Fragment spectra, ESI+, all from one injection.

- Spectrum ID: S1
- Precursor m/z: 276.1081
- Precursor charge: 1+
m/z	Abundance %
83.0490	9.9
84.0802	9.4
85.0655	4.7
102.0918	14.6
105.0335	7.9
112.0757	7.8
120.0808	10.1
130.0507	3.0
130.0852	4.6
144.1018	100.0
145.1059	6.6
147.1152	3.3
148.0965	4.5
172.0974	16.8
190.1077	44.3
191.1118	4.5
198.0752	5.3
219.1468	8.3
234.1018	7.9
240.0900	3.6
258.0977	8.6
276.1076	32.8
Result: The ion is C11H18NO7+. Likely class: Carboxylic acids and derivatives. (p = 1.00). Retention 1.3 min.
Fragment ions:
  276.1076 C11H18NO7+ (precursor)
  258.0977 C11H16NO6+ (H2O lost)
  198.0752 C9H12NO4+ (C2H6O3 lost)
  190.1077 C8H16NO4+ (C3H2O3 lost)
  172.0974 C8H14NO3+
  148.0965 C6H14NO3+
  144.1018 C7H14NO2+
  120.0808 C8H10N+
  112.0757 C6H10NO+
  105.0335 C7H5O+
  102.0918 C5H12NO+
  85.0655 C5H9O+
  84.0802 C5H10N+
  83.0490 C5H7O+

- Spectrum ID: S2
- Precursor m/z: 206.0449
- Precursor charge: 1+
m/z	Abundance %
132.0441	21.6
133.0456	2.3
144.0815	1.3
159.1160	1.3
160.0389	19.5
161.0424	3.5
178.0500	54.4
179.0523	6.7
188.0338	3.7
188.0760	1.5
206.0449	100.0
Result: [M+H]+, C10H7NO4, O=C(O)c1cc(O)c2cccc(O)c2n1, xanthurenic acid [level 2] Regioisomers cannot be ruled out by MS2. Belongs to Organoheterocyclic compounds / Quinolines and derivatives. Retention 1.4 min.
Fragment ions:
  206.0449 C10H8NO4+ (precursor)
  178.0500 C9H8NO3+ (CO lost)
  160.0389 C9H6NO2+ (CH2O2 lost)
  132.0441 C8H6NO+ (C2H2O3 lost)

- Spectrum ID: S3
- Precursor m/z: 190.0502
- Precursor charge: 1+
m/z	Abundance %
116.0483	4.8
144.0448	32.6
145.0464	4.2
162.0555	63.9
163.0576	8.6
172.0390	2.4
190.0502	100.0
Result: The ion is C10H8NO3+. Likely class: Quinolines and derivatives. (p = 1.00). Retention 1.4 min.
Fragment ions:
  190.0502 C10H8NO3+ (precursor)
  162.0555 C9H8NO2+ (CO lost)
  144.0448 C9H6NO+ (CH2O2 lost)

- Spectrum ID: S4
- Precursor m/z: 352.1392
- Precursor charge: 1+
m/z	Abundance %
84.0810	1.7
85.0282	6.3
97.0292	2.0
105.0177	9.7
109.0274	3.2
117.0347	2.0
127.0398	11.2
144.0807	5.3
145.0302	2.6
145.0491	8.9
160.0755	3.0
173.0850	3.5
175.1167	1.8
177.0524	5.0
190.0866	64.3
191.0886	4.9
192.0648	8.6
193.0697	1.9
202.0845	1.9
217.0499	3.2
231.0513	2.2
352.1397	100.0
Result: Ion C17H22NO7+, likely [M+H]+ of C17H21NO7; structure open. (p = 0.90). Retention 1.4 min.
Possible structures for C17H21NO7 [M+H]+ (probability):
  Cn1c(=O)cc(COC2OC(CO)C(O)C(O)C2O)c2ccccc21 (in silico) (15%)
  Cn1c(COC2OC(CO)C(O)C(O)C2O)cc(=O)c2ccccc21 (in silico) (5%)
  none of these (80%)
Fragment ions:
  352.1397 C17H22NO7+ (precursor)
  217.0499 C12H9O4+
  192.0648 C10H10NO3+
  190.0866 C11H12NO2+
  160.0755 C10H10NO+
  145.0491 C6H9O4+
  144.0807 C10H10N+
  127.0398 C6H7O3+
  105.0177 C3H5O4+
  85.0282 C4H5O2+

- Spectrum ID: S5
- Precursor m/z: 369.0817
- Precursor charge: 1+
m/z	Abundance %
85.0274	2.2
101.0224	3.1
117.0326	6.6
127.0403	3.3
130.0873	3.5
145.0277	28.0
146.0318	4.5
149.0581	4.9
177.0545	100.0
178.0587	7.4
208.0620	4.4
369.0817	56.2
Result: Ion C16H17O10+, likely [M+H]+ of C16H16O10; structure open. (p = 0.94). Retention 1.4 min.
Fragment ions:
  369.0817 C16H17O10+ (precursor)
  177.0545 C10H9O3+
  145.0277 C9H5O2+
  117.0326 C8H5O+

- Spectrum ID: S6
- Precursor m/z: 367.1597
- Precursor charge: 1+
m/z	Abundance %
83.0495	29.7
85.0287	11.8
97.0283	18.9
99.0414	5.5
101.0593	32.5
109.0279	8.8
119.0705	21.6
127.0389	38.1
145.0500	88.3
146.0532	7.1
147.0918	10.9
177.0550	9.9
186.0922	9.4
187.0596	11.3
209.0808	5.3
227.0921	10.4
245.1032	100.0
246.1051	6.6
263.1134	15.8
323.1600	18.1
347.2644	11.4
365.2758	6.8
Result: Ion C15H27O10+, likely [M+H]+ of C15H26O10; structure open. Likely class: Saccharolipids. (p = 0.95). Retention 1.7 min.
Fragment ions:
  263.1134 C11H19O7+
  245.1032 C11H17O6+
  187.0596 C8H11O5+
  177.0550 C10H9O3+
  145.0500 C6H9O4+
  127.0389 C6H7O3+
  119.0705 C5H11O3+
  109.0279 C6H5O2+
  101.0593 C5H9O2+
  97.0283 C5H5O2+
  85.0287 C4H5O2+
  83.0495 C5H7O+

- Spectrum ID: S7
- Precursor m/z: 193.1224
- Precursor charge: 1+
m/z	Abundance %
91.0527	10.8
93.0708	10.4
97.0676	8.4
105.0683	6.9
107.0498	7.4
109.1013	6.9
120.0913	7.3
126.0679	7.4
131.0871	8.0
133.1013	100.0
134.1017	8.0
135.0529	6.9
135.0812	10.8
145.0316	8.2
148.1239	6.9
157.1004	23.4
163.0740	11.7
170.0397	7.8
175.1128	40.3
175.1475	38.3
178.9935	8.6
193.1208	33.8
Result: The ion is C12H17O2+. (p = 0.99). Retention 1.7 min.
Fragment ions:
  193.1208 C12H17O2+ (precursor)
  157.1004 C12H13+ (2 H2O lost)
  135.0812 C9H11O+ (C3H6O lost)
  133.1013 C10H13+ (C2H4O2 lost)
  109.1013 C8H13+ (C4H4O2 lost)
  107.0498 C7H7O+ (C5H10O lost)
  93.0708 C7H9+

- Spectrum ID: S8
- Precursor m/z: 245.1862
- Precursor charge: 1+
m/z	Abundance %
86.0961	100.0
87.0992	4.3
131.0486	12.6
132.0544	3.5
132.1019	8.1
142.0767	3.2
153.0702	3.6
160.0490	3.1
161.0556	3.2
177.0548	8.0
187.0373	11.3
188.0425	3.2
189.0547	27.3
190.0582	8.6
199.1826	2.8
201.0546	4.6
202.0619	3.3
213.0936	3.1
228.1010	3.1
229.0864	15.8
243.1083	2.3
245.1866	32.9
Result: Ion C12H25N2O3+, likely [M+H]+ of C12H24N2O3; structure open. Likely class: Carboxylic acids and derivatives. (p = 0.91). Retention 1.8 min.
Possible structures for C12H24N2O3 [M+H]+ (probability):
  Leucylleucine, CC(C)CC(N)C(=O)NC(CC(C)C)C(=O)O (25%)
  H-Leu-Ile-OH, CCC(C)C(NC(=O)C(N)CC(C)C)C(=O)O (11%)
  H-Ile-Leu-OH, CCC(C)C(N)C(=O)NC(CC(C)C)C(=O)O (6%)
  Isoleucylisoleucine, CCC(C)C(N)C(=O)NC(C(=O)O)C(C)CC (3%)
  none of these (55%)
Fragment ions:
  245.1866 C12H25N2O3+ (precursor)
  132.1019 C6H14NO2+
  131.0486 C9H7O+
  86.0961 C5H12N+

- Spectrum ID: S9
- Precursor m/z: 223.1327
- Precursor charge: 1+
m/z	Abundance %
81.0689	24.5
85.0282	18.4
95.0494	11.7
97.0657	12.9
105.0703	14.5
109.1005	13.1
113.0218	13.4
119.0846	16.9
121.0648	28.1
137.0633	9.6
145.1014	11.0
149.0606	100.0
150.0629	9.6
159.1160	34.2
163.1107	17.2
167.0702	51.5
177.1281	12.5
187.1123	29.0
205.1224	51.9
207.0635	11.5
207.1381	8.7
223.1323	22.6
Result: The ion is C13H19O3+. (p = 1.00). Retention 1.8 min.
Fragment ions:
  223.1323 C13H19O3+ (precursor)
  205.1224 C13H17O2+ (H2O lost)
  187.1123 C13H15O+ (2 H2O lost)
  177.1281 C12H17O+ (CH2O2 lost)
  167.0702 C9H11O3+ (C4H8 lost)
  163.1107 C11H15O+ (C2H4O2 lost)
  159.1160 C12H15+ (CH2O2 + H2O lost)
  149.0606 C9H9O2+ (C4H10O lost)
  145.1014 C11H13+ (C2H6O3 lost)
  121.0648 C8H9O+
  119.0846 C9H11+
  109.1005 C8H13+
  105.0703 C8H9+
  97.0657 C6H9O+
  95.0494 C6H7O+
  85.0282 C4H5O2+
  81.0689 C6H9+

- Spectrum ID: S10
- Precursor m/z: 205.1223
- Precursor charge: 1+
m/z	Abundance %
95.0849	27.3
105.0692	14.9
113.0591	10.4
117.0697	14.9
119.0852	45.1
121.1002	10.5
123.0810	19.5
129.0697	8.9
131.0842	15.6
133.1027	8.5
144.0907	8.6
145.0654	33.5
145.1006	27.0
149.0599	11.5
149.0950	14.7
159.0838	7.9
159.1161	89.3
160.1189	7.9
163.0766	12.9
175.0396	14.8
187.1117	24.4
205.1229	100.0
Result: The ion is C13H17O2+. (p = 1.00) May be an in-source fragment of S9. Retention 1.8 min.
Fragment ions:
  205.1229 C13H17O2+ (precursor)
  187.1117 C13H15O+ (H2O lost)
  159.1161 C12H15+ (CH2O2 lost)
  149.0599 C9H9O2+ (C4H8 lost)
  145.1006 C11H13+ (C2H4O2 lost)
  145.0654 C10H9O+ (C3H8O lost)
  129.0697 C10H9+ (C3H8O2 lost)
  123.0810 C8H11O+ (C5H6O lost)
  121.1002 C9H13+ (C4H4O2 lost)
  119.0852 C9H11+ (C4H6O2 lost)
  117.0697 C9H9+ (C4H8O2 lost)
  113.0591 C6H9O2+ (C7H8 lost)
  105.0692 C8H9+
  95.0849 C7H11+

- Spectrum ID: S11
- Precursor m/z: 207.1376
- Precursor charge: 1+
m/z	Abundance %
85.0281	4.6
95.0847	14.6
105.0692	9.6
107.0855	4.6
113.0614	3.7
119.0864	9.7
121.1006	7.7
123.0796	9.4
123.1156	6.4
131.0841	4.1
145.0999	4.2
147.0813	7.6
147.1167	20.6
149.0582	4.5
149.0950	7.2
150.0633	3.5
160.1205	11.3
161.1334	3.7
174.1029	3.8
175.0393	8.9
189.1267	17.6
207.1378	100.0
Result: The ion is C13H19O2+. (p = 0.99). Retention 1.8 min.
Fragment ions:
  207.1378 C13H19O2+ (precursor)
  189.1267 C13H17O+ (H2O lost)
  174.1029 C12H14O+•
  161.1334 C12H17+ (CH2O2 lost)
  147.1167 C11H15+ (C2H4O2 lost)
  147.0813 C10H11O+ (C3H8O lost)
  123.0796 C8H11O+ (C5H8O lost)
  121.1006 C9H13+ (C4H6O2 lost)
  119.0864 C9H11+ (C4H8O2 lost)
  107.0855 C8H11+
  105.0692 C8H9+
  95.0847 C7H11+
  85.0281 C4H5O2+

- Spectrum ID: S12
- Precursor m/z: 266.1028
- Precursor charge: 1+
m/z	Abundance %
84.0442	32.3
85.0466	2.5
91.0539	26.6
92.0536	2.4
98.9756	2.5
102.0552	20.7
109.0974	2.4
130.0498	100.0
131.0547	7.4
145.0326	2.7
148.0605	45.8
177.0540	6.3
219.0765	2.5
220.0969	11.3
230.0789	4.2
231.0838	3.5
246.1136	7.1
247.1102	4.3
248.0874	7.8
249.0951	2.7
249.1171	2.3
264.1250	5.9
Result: C13H15NO5, [M+H]+: N-Phenylacetylglutamic acid or an isomer (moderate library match). O=C(O)CCC(NC(=O)Cc1ccccc1)C(=O)O. Belongs to Organic acids and derivatives > Carboxylic acids and derivatives. Retention 1.9 min.
Fragment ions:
  220.0969 C12H14NO3+ (CH2O2 lost)
  148.0605 C5H10NO4+
  130.0498 C5H8NO3+
  102.0552 C4H8NO2+
  91.0539 C7H7+
  84.0442 C4H6NO+

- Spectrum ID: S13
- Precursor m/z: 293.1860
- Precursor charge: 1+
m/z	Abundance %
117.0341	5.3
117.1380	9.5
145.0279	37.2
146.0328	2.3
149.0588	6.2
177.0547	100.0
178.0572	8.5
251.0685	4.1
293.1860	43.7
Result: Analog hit: Feruloylputrescine | COc1cc(C=CC(=O)NCCCCN)ccc1O | [M+H]+ | delta +28.0313 | +C2H4. That gives C16H24N2O3 ([M+H]+). The scaffold is a hypothesis. Retention 1.9 min.
Fragment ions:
  293.1860 C16H25N2O3+ (precursor)
  177.0547 C10H9O3+
  149.0588 C9H9O2+
  145.0279 C9H5O2+
  117.1380 C6H17N2+
  117.0341 C8H5O+

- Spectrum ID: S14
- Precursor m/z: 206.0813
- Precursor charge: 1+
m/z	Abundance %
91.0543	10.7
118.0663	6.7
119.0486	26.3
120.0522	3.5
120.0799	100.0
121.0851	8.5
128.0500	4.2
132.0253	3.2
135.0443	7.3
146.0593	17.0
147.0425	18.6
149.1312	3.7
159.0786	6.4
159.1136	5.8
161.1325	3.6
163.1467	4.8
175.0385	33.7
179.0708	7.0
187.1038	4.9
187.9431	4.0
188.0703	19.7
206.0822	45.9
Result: The ion is C11H12NO3+. May be an in-source fragment. (p = 1.00). Retention 2.0 min.
Fragment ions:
  206.0822 C11H12NO3+ (precursor)
  188.0703 C11H10NO2+ (H2O lost)
  179.0708 C10H11O3+ (HCN lost)
  175.0385 C10H7O3+ (CH5N lost)
  146.0593 C9H8NO+ (C2H4O2 lost)
  135.0443 C8H7O2+ (C3H5NO lost)
  128.0500 C9H6N+ (C2H6O3 lost)
  120.0799 C8H10N+ (C3H2O3 lost)
  119.0486 C8H7O+ (C3H5NO2 lost)
  91.0543 C7H7+

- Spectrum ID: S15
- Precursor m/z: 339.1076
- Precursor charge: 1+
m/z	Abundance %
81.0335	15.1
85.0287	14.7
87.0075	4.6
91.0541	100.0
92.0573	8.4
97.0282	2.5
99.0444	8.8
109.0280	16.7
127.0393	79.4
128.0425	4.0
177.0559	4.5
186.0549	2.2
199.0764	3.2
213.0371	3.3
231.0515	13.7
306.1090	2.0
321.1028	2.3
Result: The ion is C16H19O8+. (p = 0.95). Retention 2.1 min.
Possible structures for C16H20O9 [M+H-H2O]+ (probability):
  O=C(O)CC(=O)OCC1OC(OCc2ccccc2)C(O)C(O)C1O (30%)
  none of these (70%)
Fragment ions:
  127.0393 C6H7O3+
  109.0280 C6H5O2+
  99.0444 C5H7O2+
  91.0541 C7H7+
  87.0075 C3H3O3+
  85.0287 C4H5O2+
  81.0335 C5H5O+

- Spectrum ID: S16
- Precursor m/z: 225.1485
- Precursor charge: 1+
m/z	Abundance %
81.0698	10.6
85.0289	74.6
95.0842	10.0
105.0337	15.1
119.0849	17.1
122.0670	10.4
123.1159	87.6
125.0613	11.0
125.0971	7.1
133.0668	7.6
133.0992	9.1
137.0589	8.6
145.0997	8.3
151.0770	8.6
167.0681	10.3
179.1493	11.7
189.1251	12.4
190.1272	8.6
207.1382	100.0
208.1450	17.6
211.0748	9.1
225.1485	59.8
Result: The ion is C13H21O3+. (p = 0.99). Retention 2.1 min.
Fragment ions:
  225.1485 C13H21O3+ (precursor)
  208.1450 C13H20O2+•
  207.1382 C13H19O2+ (H2O lost)
  137.0589 C8H9O2+ (C5H12O lost)
  123.1159 C9H15+
  119.0849 C9H11+
  105.0337 C7H5O+
  85.0289 C4H5O2+
  81.0698 C6H9+

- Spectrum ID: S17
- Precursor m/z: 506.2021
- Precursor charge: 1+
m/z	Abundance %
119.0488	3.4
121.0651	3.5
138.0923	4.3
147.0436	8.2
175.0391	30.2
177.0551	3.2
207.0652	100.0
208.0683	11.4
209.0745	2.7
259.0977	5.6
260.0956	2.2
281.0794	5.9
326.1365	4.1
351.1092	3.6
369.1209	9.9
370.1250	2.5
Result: The ion is C25H32NO10+. (p = 0.98). Retention 2.2 min.
Fragment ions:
  281.0794 C17H13O4+
  259.0977 C15H15O4+
  207.0652 C11H11O4+
  175.0391 C10H7O3+
  147.0436 C9H7O2+
  138.0923 C8H12NO+

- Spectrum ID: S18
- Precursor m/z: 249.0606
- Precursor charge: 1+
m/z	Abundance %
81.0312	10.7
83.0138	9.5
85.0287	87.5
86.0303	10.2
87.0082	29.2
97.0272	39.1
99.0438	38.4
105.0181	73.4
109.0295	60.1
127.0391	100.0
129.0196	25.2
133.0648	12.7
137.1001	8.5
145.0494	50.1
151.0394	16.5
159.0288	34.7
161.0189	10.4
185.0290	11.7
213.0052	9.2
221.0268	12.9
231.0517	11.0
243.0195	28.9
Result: The ion is C9H13O8+. (p = 0.97). Retention 2.3 min.
Fragment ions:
  185.0290 C4H9O8+ (C5H4 lost)
  159.0288 C6H7O5+ (C3H6O3 lost)
  151.0394 C8H7O3+ (CH6O5 lost)
  145.0494 C6H9O4+
  127.0391 C6H7O3+
  105.0181 C3H5O4+
  99.0438 C5H7O2+
  87.0082 C3H3O3+
  85.0287 C4H5O2+

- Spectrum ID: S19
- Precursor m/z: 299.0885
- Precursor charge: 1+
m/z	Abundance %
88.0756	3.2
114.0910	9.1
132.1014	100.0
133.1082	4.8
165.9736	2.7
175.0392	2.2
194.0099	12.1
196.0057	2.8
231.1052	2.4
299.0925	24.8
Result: Ion C13H19N2O2S2+, likely [M+H]+ of C13H18N2O2S2; structure open. Likely class: Benzothiazoles. (p = 0.97). Retention 2.3 min.
Possible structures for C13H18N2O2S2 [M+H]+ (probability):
  OCCN(CCO)CCSc1nc2ccccc2s1 (in silico) (21%)
  none of these (79%)
Fragment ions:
  194.0099 C9H8NS2+
  132.1014 C6H14NO2+
  114.0910 C6H12NO+

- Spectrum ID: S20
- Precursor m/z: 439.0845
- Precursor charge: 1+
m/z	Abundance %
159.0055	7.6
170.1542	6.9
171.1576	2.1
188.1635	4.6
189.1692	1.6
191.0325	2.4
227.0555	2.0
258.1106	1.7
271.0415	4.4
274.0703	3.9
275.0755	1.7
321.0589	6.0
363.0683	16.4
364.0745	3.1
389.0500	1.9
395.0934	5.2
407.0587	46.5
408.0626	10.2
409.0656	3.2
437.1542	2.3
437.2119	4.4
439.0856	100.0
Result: Ion C17H20NaO12+, likely [M+Na]+ of C17H20O12; structure open. (p = 0.95). Retention 2.5 min.
Fragment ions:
  439.0856 C17H20NaO12+ (precursor)
  407.0587 C16H16NaO11+ (CH4O lost)
  395.0934 C16H20NaO10+ (CO2 lost)
  363.0683 C15H16NaO9+ (C2H4O3 lost)
  271.0415 C9H12NaO8+
  227.0555 C10H11O6+
  159.0055 C7H4NaO3+

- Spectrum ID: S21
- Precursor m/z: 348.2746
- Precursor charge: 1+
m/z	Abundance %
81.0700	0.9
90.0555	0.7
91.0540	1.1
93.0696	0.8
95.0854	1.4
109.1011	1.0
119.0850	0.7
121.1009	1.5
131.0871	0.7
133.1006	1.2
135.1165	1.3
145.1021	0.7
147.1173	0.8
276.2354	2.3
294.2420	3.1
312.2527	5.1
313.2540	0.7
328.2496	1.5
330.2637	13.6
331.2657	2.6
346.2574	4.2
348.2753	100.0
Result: The ion is C18H38NO5+. (p = 1.00). Retention 2.5 min.
Fragment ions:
  348.2753 C18H38NO5+ (precursor)
  330.2637 C18H36NO4+ (H2O lost)
  312.2527 C18H34NO3+ (2 H2O lost)
  294.2420 C18H32NO2+ (3 H2O lost)
  147.1173 C11H15+
  145.1021 C11H13+
  135.1165 C10H15+
  133.1006 C10H13+
  121.1009 C9H13+
  119.0850 C9H11+
  109.1011 C8H13+
  95.0854 C7H11+
  93.0696 C7H9+
  91.0540 C7H7+
  90.0555 C3H8NO2+
  81.0700 C6H9+

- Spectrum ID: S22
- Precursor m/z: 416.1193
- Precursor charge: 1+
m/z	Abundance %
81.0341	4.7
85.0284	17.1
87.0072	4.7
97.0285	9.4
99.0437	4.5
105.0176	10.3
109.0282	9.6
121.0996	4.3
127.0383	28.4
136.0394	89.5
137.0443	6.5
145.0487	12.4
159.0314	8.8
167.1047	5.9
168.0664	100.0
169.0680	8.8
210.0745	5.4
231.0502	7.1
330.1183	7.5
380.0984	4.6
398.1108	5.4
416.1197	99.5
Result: Ion C17H22NO11+, likely [M+H]+ of C17H21NO11; structure open. (p = 0.99). Retention 2.6 min.
Fragment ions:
  416.1197 C17H22NO11+ (precursor)
  380.0984 C17H18NO9+ (2 H2O lost)
  330.1183 C14H20NO8+ (C3H2O3 lost)
  231.0502 C9H11O7+
  168.0664 C8H10NO3+
  145.0487 C6H9O4+
  136.0394 C7H6NO2+
  127.0383 C6H7O3+
  109.0282 C6H5O2+
  105.0176 C3H5O4+
  99.0437 C5H7O2+
  97.0285 C5H5O2+
  87.0072 C3H3O3+
  85.0284 C4H5O2+
  81.0341 C5H5O+

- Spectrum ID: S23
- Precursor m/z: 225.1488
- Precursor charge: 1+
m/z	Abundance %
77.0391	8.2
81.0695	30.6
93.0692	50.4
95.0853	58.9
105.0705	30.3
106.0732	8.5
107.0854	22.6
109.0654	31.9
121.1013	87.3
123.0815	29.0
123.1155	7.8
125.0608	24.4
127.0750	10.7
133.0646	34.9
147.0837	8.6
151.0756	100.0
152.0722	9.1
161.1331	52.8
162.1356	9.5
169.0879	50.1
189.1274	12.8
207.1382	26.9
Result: The ion is C13H21O3+. (p = 1.00). Retention 2.6 min.
Fragment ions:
  207.1382 C13H19O2+ (H2O lost)
  189.1274 C13H17O+ (2 H2O lost)
  161.1331 C12H17+ (CH2O2 + H2O lost)
  151.0756 C9H11O2+ (C4H10O lost)
  127.0750 C7H11O2+ (C6H10O lost)
  121.1013 C9H13+
  109.0654 C7H9O+
  107.0854 C8H11+
  105.0705 C8H9+
  95.0853 C7H11+
  93.0692 C7H9+
  81.0695 C6H9+
  77.0391 C6H5+

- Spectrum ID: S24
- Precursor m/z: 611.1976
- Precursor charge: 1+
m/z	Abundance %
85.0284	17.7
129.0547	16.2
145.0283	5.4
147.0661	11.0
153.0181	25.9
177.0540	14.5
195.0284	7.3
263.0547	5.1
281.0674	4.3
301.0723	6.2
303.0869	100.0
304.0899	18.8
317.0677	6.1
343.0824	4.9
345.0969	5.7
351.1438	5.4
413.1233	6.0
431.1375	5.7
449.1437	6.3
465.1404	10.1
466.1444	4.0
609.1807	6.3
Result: Neohesperidin, COc1ccc(C2CC(=O)c3c(O)cc(OC4OC(CO)C(O)C(O)C4OC4OC(C)C(O)C(O)C4O)cc3O2)cc1O or a close isomer (C28H34O15, [M+H]+). Likely class: Flavonoids. (p = 0.97). Retention 2.6 min.
Possible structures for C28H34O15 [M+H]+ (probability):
  Hesperidin, COc1ccc(C2CC(=O)c3c(O)cc(OC4OC(COC5OC(C)C(O)C(O)C5O)C(O)C(O)C4O)cc3O2)cc1O (30%)
  Neohesperidin, COc1ccc(C2CC(=O)c3c(O)cc(OC4OC(CO)C(O)C(O)C4OC4OC(C)C(O)C(O)C4O)cc3O2)cc1O (15%)
  none of these (55%)
Fragment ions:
  465.1404 C22H25O11+
  449.1437 C22H25O10+
  431.1375 C15H27O14+
  413.1233 C22H21O8+
  351.1438 C18H23O7+
  345.0969 C18H17O7+
  343.0824 C18H15O7+
  303.0869 C16H15O6+
  263.0547 C13H11O6+
  195.0284 C9H7O5+
  177.0540 C10H9O3+
  153.0181 C7H5O4+
  147.0661 C6H11O4+
  145.0283 C9H5O2+
  129.0547 C6H9O3+
  85.0284 C4H5O2+

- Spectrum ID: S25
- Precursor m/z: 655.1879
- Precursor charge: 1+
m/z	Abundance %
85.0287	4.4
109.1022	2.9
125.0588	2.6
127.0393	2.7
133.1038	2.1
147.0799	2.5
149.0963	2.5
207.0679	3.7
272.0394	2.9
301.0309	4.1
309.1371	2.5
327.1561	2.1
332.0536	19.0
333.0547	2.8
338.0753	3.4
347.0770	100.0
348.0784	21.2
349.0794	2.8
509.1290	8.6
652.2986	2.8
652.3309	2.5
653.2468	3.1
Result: The ion is C29H35O17+. Likely class: Flavonoids. (p = 1.00). Retention 2.7 min.
Fragment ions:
  509.1290 C23H25O13+
  347.0770 C17H15O8+
  332.0536 C16H12O8+•
  85.0287 C4H5O2+

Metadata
Organism or sample type: Citrus sinensis
Acquired on: maXis 4G
Preparation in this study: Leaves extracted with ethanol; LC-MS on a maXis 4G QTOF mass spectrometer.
Extract: ethanol
Material: leaf
Method: maXis 4G LC-MS
Dataset: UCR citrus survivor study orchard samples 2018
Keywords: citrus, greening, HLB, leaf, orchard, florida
